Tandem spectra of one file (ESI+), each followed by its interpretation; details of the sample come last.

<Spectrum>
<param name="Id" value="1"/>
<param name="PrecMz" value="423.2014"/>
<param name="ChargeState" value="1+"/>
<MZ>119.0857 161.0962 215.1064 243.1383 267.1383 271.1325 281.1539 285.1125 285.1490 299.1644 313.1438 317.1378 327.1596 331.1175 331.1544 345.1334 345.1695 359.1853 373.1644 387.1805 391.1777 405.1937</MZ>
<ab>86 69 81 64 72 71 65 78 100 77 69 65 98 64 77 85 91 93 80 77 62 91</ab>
<assignment>"C9H11+" "C11H13O+" "C14H15O2+" "C16H19O2+ loss of C6H12O6" "" "C17H19O3+ loss of C5H12O5" "C19H21O2+ loss of C3H10O6" "" "C18H21O3+ loss of C4H10O5" "C19H23O3+ loss of C3H8O5" "C19H21O4+ loss of C3H10O4" "C18H21O5+ loss of C4H10O3" "C20H23O4+ loss of C2H8O4" "" "C19H23O5+ loss of C3H8O3" "C19H21O6+ loss of C3H10O2" "C20H25O5+ loss of C2H6O3" "C21H27O5+ loss of CH2O2 + H2O" "C21H25O6+ loss of CH6O2" "C22H27O6+ loss of 2 H2O" "" ""</assignment>
</Spectrum>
C22H31O8+; most likely C22H30O8 as [M+H]+. No structure assigned. (p = 0.93). Retention 426 s.

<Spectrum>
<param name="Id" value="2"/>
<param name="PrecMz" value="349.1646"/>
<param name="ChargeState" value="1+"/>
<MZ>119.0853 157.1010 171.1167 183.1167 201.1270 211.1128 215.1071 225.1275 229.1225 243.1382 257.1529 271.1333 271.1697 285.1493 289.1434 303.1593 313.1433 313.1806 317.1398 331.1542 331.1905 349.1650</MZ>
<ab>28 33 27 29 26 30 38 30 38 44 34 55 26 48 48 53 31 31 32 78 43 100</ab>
<assignment>"C9H11+" "C12H13+ loss of C7H12O6" "C13H15+ loss of C6H10O6" "C14H15+ loss of C5H10O6" "C14H17O+ loss of C5H8O5" "C15H15O+ loss of C4H10O5" "C14H15O2+ loss of C5H10O4" "C16H17O+ loss of C3H8O5" "C15H17O2+ loss of C4H8O4" "C16H19O2+ loss of C3H6O4" "C17H21O2+ loss of C2H4O4" "C17H19O3+ loss of C2H6O3" "C18H23O2+ loss of CH2O4" "C18H21O3+ loss of CH2O2 + H2O" "C17H21O4+ loss of C2H4O2" "C18H23O4+ loss of CH2O2" "C19H21O4+ loss of 2 H2O" "" "C18H21O5+ loss of CH4O" "C19H23O5+ loss of H2O" "" "C19H25O6+ (precursor)"</assignment>
</Spectrum>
Composition C19H25O6+; not identified further. (p = 1.00). Retention 430 s.

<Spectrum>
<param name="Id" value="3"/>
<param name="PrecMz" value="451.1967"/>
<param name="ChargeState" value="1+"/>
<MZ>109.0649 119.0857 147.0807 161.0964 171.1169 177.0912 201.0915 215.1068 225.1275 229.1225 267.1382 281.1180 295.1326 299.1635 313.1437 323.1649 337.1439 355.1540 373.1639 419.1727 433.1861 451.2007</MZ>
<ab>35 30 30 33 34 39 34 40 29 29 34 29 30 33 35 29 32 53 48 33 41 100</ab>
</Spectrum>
No annotation. Retention 417 s.

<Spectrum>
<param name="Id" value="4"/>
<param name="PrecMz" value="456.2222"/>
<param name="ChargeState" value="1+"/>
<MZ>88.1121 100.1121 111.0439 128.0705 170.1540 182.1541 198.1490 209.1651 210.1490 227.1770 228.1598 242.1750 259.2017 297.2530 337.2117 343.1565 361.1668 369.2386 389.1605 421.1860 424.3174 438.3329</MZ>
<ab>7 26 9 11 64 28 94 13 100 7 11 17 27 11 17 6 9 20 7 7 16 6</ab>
<assignment>"" "" "C6H7O2+" "" "C10H20NO+" "C11H20NO+" "C11H20NO2+" "" "C12H20NO2+" "" "C12H22NO3+" "C13H24NO3+" "" "" "" "" "" "" "C21H25O7+ loss of CH9NO2" "C22H29O8+ loss of H2O + NH3" "" ""</assignment>
</Spectrum>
Composition C22H34NO9+; not identified further. (p = 0.99). Retention 434 s.

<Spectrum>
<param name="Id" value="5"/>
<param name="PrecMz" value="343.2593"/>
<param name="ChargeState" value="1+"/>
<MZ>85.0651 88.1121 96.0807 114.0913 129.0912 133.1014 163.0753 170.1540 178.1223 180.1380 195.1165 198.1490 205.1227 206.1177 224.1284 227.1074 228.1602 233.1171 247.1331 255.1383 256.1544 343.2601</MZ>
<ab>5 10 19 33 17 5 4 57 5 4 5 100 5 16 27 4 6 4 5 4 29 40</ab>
<assignment>"C5H9O+" "C5H14N+" "C6H10N+" "C6H12NO+" "C7H13O2+" "C10H13+" "C10H11O2+ loss of C8H24N2O2" "C10H20NO+ loss of C8H15NO3" "C11H16NO+ loss of C7H19NO3" "" "" "C11H20NO2+ loss of C7H15NO2" "" "" "" "" "C12H22NO3+ loss of C6H13NO" "" "" "" "C13H22NO4+ loss of C5H13N" "C18H35N2O4+ (precursor)"</assignment>
</Spectrum>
C18H35N2O4+; most likely C18H34N2O4 as [M+H]+. No structure assigned. (p = 0.97). Retention 443 s.
Chance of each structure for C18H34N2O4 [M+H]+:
  CCCCCNC(=O)CCCCC(=O)NCCCCCC(=O)OC (in silico): 18%
  none of these: 82%

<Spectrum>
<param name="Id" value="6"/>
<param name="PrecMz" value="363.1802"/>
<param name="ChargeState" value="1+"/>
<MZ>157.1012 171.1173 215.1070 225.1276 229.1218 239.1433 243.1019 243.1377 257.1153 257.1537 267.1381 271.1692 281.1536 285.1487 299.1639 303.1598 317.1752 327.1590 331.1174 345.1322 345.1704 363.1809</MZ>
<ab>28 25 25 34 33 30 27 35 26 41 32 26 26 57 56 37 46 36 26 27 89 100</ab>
<assignment>"C12H13+" "C13H15+ loss of C7H12O6" "C14H15O2+ loss of C6H12O4" "C16H17O+ loss of C4H10O5" "C15H17O2+ loss of C5H10O4" "C17H19O+ loss of C3H8O5" "C15H15O3+ loss of C5H12O3" "C16H19O2+ loss of C4H8O4" "" "C17H21O2+ loss of C3H6O4" "C18H19O2+ loss of C2H8O4" "C18H23O2+ loss of C2H4O4" "C19H21O2+ loss of CH6O4" "C18H21O3+ loss of C2H6O3" "C19H23O3+ loss of CH2O2 + H2O" "C18H23O4+ loss of C2H4O2" "C19H25O4+ loss of CH2O2" "C20H23O4+ loss of 2 H2O" "" "" "C20H25O5+ loss of H2O" "C20H27O6+ (precursor)"</assignment>
</Spectrum>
Composition C20H27O6+; not identified further. (p = 1.00). Retention 424 s.

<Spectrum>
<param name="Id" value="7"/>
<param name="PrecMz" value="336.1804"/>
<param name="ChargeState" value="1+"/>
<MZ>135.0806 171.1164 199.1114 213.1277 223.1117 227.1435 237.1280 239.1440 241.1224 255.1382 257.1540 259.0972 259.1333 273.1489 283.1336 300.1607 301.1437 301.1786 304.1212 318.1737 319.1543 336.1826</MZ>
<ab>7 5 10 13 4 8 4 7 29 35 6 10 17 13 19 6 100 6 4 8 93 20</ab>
<assignment>"C9H11O+" "C13H15+ loss of C5H11NO5" "C14H15O+ loss of C4H11NO4" "C15H17O+ loss of C3H9NO4" "C16H15O+ loss of C2H11NO4" "C16H19O+ loss of C2H7NO4" "C17H17O+ loss of CH9NO4" "C17H19O+ loss of CH7NO4" "C16H17O2+ loss of C2H9NO3" "C17H19O2+ loss of CH7NO3" "C17H21O2+ loss of CH5NO3" "C15H15O4+ loss of C3H11NO" "C16H19O3+ loss of C2H7NO2" "C17H21O3+ loss of CH5NO2" "C18H19O3+ loss of 2 H2O + NH3" "C18H22NO3+ loss of 2 H2O" "C18H21O4+ loss of H2O + NH3" "" "" "" "C18H23O5+ loss of NH3" "C18H26NO5+ (precursor)"</assignment>
</Spectrum>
C18H26NO5+; most likely C18H22O5 as [M+NH4]+. No structure assigned. (p = 0.98). Retention 422 s.

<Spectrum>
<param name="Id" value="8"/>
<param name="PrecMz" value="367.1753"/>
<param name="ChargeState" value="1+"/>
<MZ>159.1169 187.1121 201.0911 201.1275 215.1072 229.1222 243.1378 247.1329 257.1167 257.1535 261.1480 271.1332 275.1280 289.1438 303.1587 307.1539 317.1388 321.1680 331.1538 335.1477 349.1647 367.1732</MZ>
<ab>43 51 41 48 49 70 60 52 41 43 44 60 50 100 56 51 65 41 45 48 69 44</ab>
<assignment>"C12H15+" "C13H15O+ loss of C6H12O6" "C13H13O2+ loss of C6H14O5" "C14H17O+ loss of C5H10O6" "C14H15O2+ loss of C5H12O5" "C15H17O2+ loss of C4H10O5" "C16H19O2+ loss of C3H8O5" "C15H19O3+ loss of C4H8O4" "C16H17O3+ loss of C3H10O4" "C17H21O2+ loss of C2H6O5" "C16H21O3+ loss of C3H6O4" "C17H19O3+ loss of C2H8O4" "C16H19O4+ loss of C3H8O3" "C17H21O4+ loss of C2H6O3" "C18H23O4+ loss of CH2O2 + H2O" "C17H23O5+ loss of C2H4O2" "C18H21O5+ loss of CH6O2" "" "C19H23O5+ loss of 2 H2O" "" "C19H25O6+ loss of H2O" "C19H27O7+ (precursor)"</assignment>
</Spectrum>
Composition C19H27O7+; not identified further. (p = 1.00). Retention 437 s.

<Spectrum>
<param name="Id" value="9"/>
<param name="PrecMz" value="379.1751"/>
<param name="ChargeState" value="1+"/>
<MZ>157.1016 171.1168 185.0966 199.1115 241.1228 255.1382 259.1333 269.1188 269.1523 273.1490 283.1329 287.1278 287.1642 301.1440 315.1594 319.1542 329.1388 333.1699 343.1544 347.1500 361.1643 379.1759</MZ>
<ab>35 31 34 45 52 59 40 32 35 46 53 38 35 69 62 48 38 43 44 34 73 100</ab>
<assignment>"C12H13+" "C13H15+" "C13H13O+ loss of C7H14O6" "C14H15O+ loss of C6H12O6" "C16H17O2+ loss of C4H10O5" "C17H19O2+ loss of C3H8O5" "C16H19O3+ loss of C4H8O4" "" "" "C17H21O3+ loss of C3H6O4" "C18H19O3+ loss of C2H8O4" "C17H19O4+ loss of C3H8O3" "C18H23O3+ loss of C2H4O4" "C18H21O4+ loss of C2H6O3" "C19H23O4+ loss of CH2O2 + H2O" "C18H23O5+ loss of C2H4O2" "C19H21O5+ loss of CH6O2" "C19H25O5+ loss of CH2O2" "C20H23O5+ loss of 2 H2O" "C19H23O6+ loss of CH4O" "C20H25O6+ loss of H2O" "C20H27O7+ (precursor)"</assignment>
</Spectrum>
Composition C20H27O7+; not identified further. (p = 1.00). Retention 419 s.

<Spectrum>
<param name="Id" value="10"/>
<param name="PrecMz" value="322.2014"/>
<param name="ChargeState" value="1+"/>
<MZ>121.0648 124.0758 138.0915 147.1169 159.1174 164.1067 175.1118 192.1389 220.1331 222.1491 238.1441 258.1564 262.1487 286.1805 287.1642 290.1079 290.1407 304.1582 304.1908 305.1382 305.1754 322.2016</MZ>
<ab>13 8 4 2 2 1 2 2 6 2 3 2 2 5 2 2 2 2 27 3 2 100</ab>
<assignment>"C8H9O+" "C7H10NO+ loss of C11H18O3" "C8H12NO+ loss of C10H16O3" "C11H15+ loss of C7H13NO4" "C12H15+ loss of C6H13NO4" "C10H14NO+ loss of C8H14O3" "C12H15O+ loss of C6H13NO3" "C12H18NO+ loss of C6H10O3" "C13H18NO2+ loss of C5H10O2" "C13H20NO2+ loss of C5H8O2" "C13H20NO3+ loss of C5H8O" "" "" "C18H24NO2+ loss of 2 H2O" "C18H23O3+ loss of H2O + NH3" "" "" "" "C18H26NO3+ loss of H2O" "" "C18H25O4+ loss of NH3" "C18H28NO4+ (precursor)"</assignment>
</Spectrum>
Composition C18H28NO4+; not identified further. (p = 1.00). Retention 425 s.

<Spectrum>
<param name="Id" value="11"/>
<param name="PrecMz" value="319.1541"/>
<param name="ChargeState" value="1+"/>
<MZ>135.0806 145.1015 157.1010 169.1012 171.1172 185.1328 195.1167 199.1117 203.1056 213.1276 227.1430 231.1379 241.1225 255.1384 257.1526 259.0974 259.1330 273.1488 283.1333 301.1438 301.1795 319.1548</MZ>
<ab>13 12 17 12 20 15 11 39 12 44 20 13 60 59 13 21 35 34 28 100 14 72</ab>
<assignment>"C9H11O+ loss of C9H12O4" "C11H13+ loss of C7H10O5" "C12H13+ loss of C6H10O5" "C13H13+ loss of C5H10O5" "C13H15+ loss of C5H8O5" "C14H17+ loss of C4H6O5" "C15H15+ loss of C3H8O5" "C14H15O+ loss of C4H8O4" "" "C15H17O+ loss of C3H6O4" "C16H19O+ loss of C2H4O4" "C15H19O2+ loss of C3H4O3" "C16H17O2+ loss of C2H6O3" "C17H19O2+ loss of CH2O2 + H2O" "" "C15H15O4+ loss of C3H8O" "C16H19O3+ loss of C2H4O2" "C17H21O3+ loss of CH2O2" "C18H19O3+ loss of 2 H2O" "C18H21O4+ loss of H2O" "" "C18H23O5+ (precursor)"</assignment>
</Spectrum>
Composition C18H23O5+; not identified further. (p = 1.00). Retention 421 s.

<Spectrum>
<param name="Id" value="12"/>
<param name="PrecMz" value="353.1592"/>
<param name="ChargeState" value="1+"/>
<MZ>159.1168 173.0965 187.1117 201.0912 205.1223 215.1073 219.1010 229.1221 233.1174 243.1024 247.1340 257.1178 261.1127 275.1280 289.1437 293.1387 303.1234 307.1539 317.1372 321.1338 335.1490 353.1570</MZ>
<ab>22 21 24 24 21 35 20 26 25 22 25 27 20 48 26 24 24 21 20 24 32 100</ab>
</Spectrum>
No annotation. Retention 418 s.

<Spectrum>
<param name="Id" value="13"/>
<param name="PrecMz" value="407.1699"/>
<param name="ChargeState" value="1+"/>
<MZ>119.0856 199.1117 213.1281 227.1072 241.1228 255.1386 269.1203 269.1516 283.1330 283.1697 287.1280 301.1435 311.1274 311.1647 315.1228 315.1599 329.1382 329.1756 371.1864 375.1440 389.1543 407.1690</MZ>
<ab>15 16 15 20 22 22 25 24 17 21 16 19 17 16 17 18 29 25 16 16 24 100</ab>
<assignment>"C9H11+" "C14H15O+" "C15H17O+ loss of C6H10O7" "C15H15O2+ loss of C6H12O6" "C16H17O2+ loss of C5H10O6" "C17H19O2+ loss of C4H8O6" "" "" "C18H19O3+ loss of C3H8O5" "C19H23O2+ loss of C2H4O6" "C17H19O4+ loss of C4H8O4" "C18H21O4+ loss of C3H6O4" "C19H19O4+ loss of C2H8O4" "C20H23O3+ loss of CH4O5" "C18H19O5+ loss of C3H8O3" "C19H23O4+ loss of C2H4O4" "C19H21O5+ loss of C2H6O3" "C20H25O4+ loss of CH2O4" "" "C20H23O7+ loss of CH4O" "" "C21H27O8+ (precursor)"</assignment>
</Spectrum>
C21H27O8+; most likely C21H26O8 as [M+H]+. No structure assigned. (p = 0.92). Retention 434 s.
Chance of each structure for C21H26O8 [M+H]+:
  Ailantinol A, COC(=O)C(C)C1CC(=O)OC2CC3C(C)=CC(=O)C(O)C3(C)C3C(=O)OCC213: 6%
  COC(=O)CC1C(C)C(=O)OC2CC3C(C)=CC(=O)C(O)C3(C)C3C(=O)OCC213: 4%
  none of these: 90%

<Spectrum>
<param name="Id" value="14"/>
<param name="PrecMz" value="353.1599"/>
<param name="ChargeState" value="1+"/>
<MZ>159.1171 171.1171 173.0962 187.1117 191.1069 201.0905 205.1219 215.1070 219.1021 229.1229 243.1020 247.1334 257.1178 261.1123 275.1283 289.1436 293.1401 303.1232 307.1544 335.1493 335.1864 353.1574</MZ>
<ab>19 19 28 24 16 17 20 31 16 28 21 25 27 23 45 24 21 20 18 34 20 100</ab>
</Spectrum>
No annotation. Retention 412 s.

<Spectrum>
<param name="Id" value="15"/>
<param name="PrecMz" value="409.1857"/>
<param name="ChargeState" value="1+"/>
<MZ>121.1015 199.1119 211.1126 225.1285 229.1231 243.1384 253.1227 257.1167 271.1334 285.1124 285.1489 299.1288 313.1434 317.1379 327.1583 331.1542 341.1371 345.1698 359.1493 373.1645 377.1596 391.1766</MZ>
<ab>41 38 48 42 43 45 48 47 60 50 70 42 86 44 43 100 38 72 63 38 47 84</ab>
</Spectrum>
Unassigned. Retention 420 s.

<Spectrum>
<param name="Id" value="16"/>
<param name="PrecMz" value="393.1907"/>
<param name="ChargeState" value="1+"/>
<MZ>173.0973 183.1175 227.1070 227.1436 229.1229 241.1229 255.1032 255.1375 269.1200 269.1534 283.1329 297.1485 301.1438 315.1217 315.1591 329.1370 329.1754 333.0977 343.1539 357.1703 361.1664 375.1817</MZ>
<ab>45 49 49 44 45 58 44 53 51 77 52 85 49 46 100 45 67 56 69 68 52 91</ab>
<assignment>"" "C14H15+" "C15H15O2+ loss of C6H14O5" "C16H19O+ loss of C5H10O6" "C15H17O2+ loss of C6H12O5" "C16H17O2+ loss of C5H12O5" "" "C17H19O2+ loss of C4H10O5" "" "C18H21O2+ loss of C3H8O5" "C18H19O3+ loss of C3H10O4" "C19H21O3+ loss of C2H8O4" "C18H21O4+ loss of C3H8O3" "C18H19O5+ loss of C3H10O2" "C19H23O4+ loss of C2H6O3" "" "C20H25O4+ loss of CH2O2 + H2O" "" "C20H23O5+ loss of CH6O2" "C21H25O5+ loss of 2 H2O" "" "C21H27O6+ loss of H2O"</assignment>
</Spectrum>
C21H29O7+; most likely C21H28O7 as [M+H]+. No structure assigned. (p = 0.88). Retention 429 s.

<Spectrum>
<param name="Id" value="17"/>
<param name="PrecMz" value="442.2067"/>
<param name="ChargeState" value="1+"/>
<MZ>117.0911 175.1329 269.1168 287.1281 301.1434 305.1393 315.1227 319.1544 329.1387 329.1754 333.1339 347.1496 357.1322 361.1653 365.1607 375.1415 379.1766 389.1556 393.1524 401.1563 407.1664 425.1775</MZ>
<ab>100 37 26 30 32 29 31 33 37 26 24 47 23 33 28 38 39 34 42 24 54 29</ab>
<assignment>"C6H13O2+" "C9H19O3+" "" "" "C18H21O4+ loss of C3H11NO5" "C17H21O5+ loss of C4H11NO4" "C18H19O5+ loss of C3H13NO4" "C18H23O5+ loss of C3H9NO4" "C19H21O5+ loss of C2H11NO4" "C20H25O4+ loss of CH7NO5" "C18H21O6+ loss of C3H11NO3" "C19H23O6+ loss of C2H9NO3" "C20H21O6+ loss of CH11NO3" "C20H25O6+ loss of CH7NO3" "C19H25O7+ loss of C2H7NO2" "" "C20H27O7+ loss of CH5NO2" "" "" "" "" ""</assignment>
</Spectrum>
C21H32NO9+; most likely C21H28O9 as [M+NH4]+. No structure assigned. (p = 0.95). Retention 422 s.

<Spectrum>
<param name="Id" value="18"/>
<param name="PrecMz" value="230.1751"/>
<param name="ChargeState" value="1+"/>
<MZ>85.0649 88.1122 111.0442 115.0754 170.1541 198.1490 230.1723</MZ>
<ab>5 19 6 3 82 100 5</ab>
<assignment>"C5H9O+ loss of C7H15NO2" "C5H14N+ loss of C7H10O3" "C6H7O2+ loss of C6H17NO" "" "C10H20NO+ loss of C2H4O2" "C11H20NO2+ loss of CH4O" ""</assignment>
</Spectrum>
C12H24NO3+; most likely C12H23NO3 as [M+H]+. No structure assigned. (p = 1.00). Retention 435 s.

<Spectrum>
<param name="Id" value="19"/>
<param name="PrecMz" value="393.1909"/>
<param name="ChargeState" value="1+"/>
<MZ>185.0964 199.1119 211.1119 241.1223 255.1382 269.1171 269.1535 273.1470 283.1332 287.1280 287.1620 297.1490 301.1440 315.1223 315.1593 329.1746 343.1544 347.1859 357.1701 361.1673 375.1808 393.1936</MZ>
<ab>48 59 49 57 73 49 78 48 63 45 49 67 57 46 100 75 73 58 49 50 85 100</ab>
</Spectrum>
Unassigned. Retention 435 s.

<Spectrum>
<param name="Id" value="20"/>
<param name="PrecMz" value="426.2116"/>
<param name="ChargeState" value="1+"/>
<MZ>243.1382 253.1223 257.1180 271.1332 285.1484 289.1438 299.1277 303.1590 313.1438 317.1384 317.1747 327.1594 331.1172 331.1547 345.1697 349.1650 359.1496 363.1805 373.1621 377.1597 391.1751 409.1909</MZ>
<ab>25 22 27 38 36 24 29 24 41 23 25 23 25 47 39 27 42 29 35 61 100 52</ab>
<assignment>"C16H19O2+ loss of C5H13NO6" "" "" "" "C18H21O3+ loss of C3H11NO5" "C17H21O4+ loss of C4H11NO4" "C18H19O4+ loss of C3H13NO4" "C18H23O4+ loss of C3H9NO4" "C19H21O4+ loss of C2H11NO4" "C18H21O5+ loss of C3H11NO3" "C19H25O4+ loss of C2H7NO4" "C20H23O4+ loss of CH9NO4" "C18H19O6+ loss of C3H13NO2" "C19H23O5+ loss of C2H9NO3" "C20H25O5+ loss of CH7NO3" "C19H25O6+ loss of C2H7NO2" "C20H23O6+ loss of CH9NO2" "C20H27O6+ loss of CH5NO2" "" "C20H25O7+ loss of CH7NO" "C21H27O7+ loss of H2O + NH3" ""</assignment>
</Spectrum>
C21H32NO8+; most likely C21H28O8 as [M+NH4]+. No structure assigned. (p = 0.95). Retention 429 s.

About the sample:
Source given for the study: environmental samples
Acquired on: Q Exactive
Study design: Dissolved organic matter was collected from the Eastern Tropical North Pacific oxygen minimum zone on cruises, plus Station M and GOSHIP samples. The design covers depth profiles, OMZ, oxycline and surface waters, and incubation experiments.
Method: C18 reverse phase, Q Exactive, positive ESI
Extract: solid phase extraction (PPL), methanol
Material: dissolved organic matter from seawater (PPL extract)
Project: Lab ETNP 2017 and 2018
